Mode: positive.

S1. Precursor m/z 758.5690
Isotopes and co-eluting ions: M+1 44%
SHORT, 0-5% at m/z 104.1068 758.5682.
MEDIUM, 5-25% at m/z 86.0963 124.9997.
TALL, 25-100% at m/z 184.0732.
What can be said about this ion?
Lipid PC 34:2 (C42H80NO8P, [M+H]+); chains and positions are not fixed. Retention time: 133 s. Collision energy 35.
Assigned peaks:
- m/z 86.0963 C5H12N+
- m/z 124.9997 C2H6O4P+
- m/z 184.0732 C5H15NO4P+
- m/z 758.5682 C42H81NO8P+ precursor

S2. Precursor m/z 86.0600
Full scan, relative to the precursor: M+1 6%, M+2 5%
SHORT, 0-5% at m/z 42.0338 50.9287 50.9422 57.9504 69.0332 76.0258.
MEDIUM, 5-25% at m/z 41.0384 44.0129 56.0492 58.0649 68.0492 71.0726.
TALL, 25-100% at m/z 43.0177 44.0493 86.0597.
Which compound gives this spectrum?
The ion is C4H8NO+. Retention time: 136 s. Collision energy 35.
Assigned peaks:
- m/z 41.0384 C3H5+ loss of CH3NO
- m/z 42.0338 C2H4N+ loss of C2H4O
- m/z 43.0177 C2H3O+ loss of C2H5N
- m/z 44.0129 CH2NO+ loss of C3H6
- m/z 44.0493 C2H6N+ loss of C2H2O
- m/z 56.0492 C3H6N+ loss of CH2O
- m/z 58.0649 C3H8N+ loss of CO
- m/z 68.0492 C4H6N+ loss of H2O
- m/z 69.0332 C4H5O+ loss of NH3
- m/z 86.0597 C4H8NO+ precursor

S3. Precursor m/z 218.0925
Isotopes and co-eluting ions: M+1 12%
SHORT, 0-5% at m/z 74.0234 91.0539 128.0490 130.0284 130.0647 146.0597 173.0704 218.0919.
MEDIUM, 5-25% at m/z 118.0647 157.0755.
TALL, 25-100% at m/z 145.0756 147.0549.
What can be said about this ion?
Ion C11H12N3O2+, likely [M+H]+ of C11H11N3O2; structure open. Retention time: 139 s. Collision energy 35.
Assigned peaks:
- m/z 118.0647 C8H8N+
- m/z 130.0647 C9H8N+ loss of C2H4N2O2
- m/z 145.0756 C9H9N2+ loss of C2H3NO2
- m/z 147.0549 C8H7N2O+ loss of C3H5NO
- m/z 157.0755 C10H9N2+ loss of CH3NO2
- m/z 218.0919 C11H12N3O2+ precursor

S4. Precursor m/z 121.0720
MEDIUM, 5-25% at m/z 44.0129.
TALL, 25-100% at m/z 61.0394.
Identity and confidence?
The ion is C2H9N4O2+. Retention time: 142 s. Collision energy 35.
Assigned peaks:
- m/z 44.0129 CH2NO+ loss of CH7N3O

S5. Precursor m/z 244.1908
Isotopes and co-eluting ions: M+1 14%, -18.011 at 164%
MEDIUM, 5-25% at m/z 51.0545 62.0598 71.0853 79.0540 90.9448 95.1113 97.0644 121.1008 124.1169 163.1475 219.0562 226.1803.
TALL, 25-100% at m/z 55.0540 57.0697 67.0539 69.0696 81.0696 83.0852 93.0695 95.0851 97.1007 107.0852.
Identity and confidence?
Ion C13H26NO3+, likely [M+H]+ of C13H25NO3; structure open. Retention time: 144 s. Collision energy 35.
Assigned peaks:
- m/z 55.0540 C4H7+
- m/z 57.0697 C4H9+
- m/z 62.0598 C2H8NO+
- m/z 67.0539 C5H7+
- m/z 69.0696 C5H9+
- m/z 71.0853 C5H11+
- m/z 79.0540 C6H7+
- m/z 81.0696 C6H9+
- m/z 83.0852 C6H11+
- m/z 93.0695 C7H9+
- m/z 95.0851 C7H11+
- m/z 97.0644 C6H9O+
- m/z 97.1007 C7H13+
- m/z 107.0852 C8H11+
- m/z 121.1008 C9H13+
- m/z 163.1475 C12H19+ loss of CH7NO3
- m/z 226.1803 C13H24NO2+ loss of H2O

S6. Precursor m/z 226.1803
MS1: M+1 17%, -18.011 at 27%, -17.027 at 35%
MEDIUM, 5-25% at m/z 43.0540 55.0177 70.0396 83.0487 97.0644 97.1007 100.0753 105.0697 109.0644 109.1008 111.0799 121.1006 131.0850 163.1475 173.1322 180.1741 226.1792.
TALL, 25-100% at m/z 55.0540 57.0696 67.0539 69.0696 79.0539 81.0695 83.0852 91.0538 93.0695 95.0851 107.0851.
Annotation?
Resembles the [M+H-H2O]+ spectrum of FA 13:1;O2 (m/z 227.1642); the precursor differs by +HN -O. Ion formula C13H24NO2+. The scaffold is a hypothesis. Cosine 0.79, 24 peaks. Retention time: 148 s. Collision energy 35.
Assigned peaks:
- m/z 55.0177 C3H3O+
- m/z 55.0540 C4H7+
- m/z 57.0696 C4H9+
- m/z 67.0539 C5H7+
- m/z 69.0696 C5H9+
- m/z 79.0539 C6H7+
- m/z 81.0695 C6H9+
- m/z 83.0487 C5H7O+
- m/z 83.0852 C6H11+
- m/z 93.0695 C7H9+
- m/z 95.0851 C7H11+
- m/z 97.0644 C6H9O+
- m/z 97.1007 C7H13+
- m/z 100.0753 C5H10NO+
- m/z 107.0851 C8H11+
- m/z 109.1008 C8H13+
- m/z 111.0799 C7H11O+
- m/z 121.1006 C9H13+
- m/z 163.1475 C12H19+ loss of CH5NO2
- m/z 180.1741 C12H22N+ loss of CH2O2
- m/z 226.1792 C13H24NO2+ precursor

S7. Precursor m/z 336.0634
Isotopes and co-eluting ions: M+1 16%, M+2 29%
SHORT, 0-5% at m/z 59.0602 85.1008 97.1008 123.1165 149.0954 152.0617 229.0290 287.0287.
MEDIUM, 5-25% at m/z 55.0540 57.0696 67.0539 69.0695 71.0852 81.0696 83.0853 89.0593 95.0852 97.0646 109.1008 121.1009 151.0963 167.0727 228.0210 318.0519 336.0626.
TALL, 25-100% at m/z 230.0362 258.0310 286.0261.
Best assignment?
Ion C16H15ClNO5+, likely [M+H]+ of C16H14ClNO5; structure open. Retention time: 150 s. Collision energy 35.
Assigned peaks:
- m/z 55.0540 C4H7+
- m/z 57.0696 C4H9+
- m/z 67.0539 C5H7+
- m/z 69.0695 C5H9+
- m/z 81.0696 C6H9+
- m/z 83.0853 C6H11+
- m/z 89.0593 C4H9O2+
- m/z 95.0852 C7H11+
- m/z 97.0646 C6H9O+
- m/z 149.0954 C10H13O+
- m/z 228.0210 C13H7ClNO+
- m/z 230.0362 C13H9ClNO+
- m/z 258.0310 C14H9ClNO2+ loss of C2H6O3
- m/z 286.0261 C15H9ClNO3+ loss of CH6O2
- m/z 318.0519 C16H13ClNO4+ loss of H2O
- m/z 336.0626 C16H15ClNO5+ precursor
Candidates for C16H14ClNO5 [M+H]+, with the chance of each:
- 0.36 COC(=O)c1c(C)nc(CO)c(C(=O)O)c1-c1ccccc1Cl
- 0.03 COCC(=O)N(c1ccccc1O)c1cc(Cl)ccc1C(=O)O
- 0.61 something else

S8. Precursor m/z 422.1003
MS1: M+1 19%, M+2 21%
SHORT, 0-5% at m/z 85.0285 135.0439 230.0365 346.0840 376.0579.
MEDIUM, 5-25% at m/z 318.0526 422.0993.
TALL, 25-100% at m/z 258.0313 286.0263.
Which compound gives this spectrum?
O-Des[2-aminoethyl]-O-carboxymethyl dehydroamlodipine, CCOC(=O)c1c(COCC(=O)O)nc(C)c(C(=O)OC)c1-c1ccccc1Cl or a close isomer (C20H20ClNO7, [M+H]+). Retention time: 150 s. Collision energy 35.
Assigned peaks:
- m/z 258.0313 C14H9ClNO2+
- m/z 286.0263 C15H9ClNO3+
- m/z 318.0526 C16H13ClNO4+
- m/z 422.0993 C20H21ClNO7+ precursor
Candidates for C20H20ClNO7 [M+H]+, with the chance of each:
- 0.47 O-Des[2-aminoethyl]-O-carboxymethyl dehydroamlodipine, CCOC(=O)c1c(COCC(=O)O)nc(C)c(C(=O)OC)c1-c1ccccc1Cl
- 0.53 something else

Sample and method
Organism: Homo sapiens
MS platform: Thermo Orbitrap Fusion Lumos Tribrid
Study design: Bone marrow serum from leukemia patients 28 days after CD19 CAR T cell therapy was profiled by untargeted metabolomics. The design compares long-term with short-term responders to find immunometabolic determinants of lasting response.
Material: bone marrow serum
Time: day 28 after CAR T infusion
Treatment: CD19 CAR T cell therapy
Clinical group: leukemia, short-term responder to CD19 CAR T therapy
Method: HILIC positive
Project: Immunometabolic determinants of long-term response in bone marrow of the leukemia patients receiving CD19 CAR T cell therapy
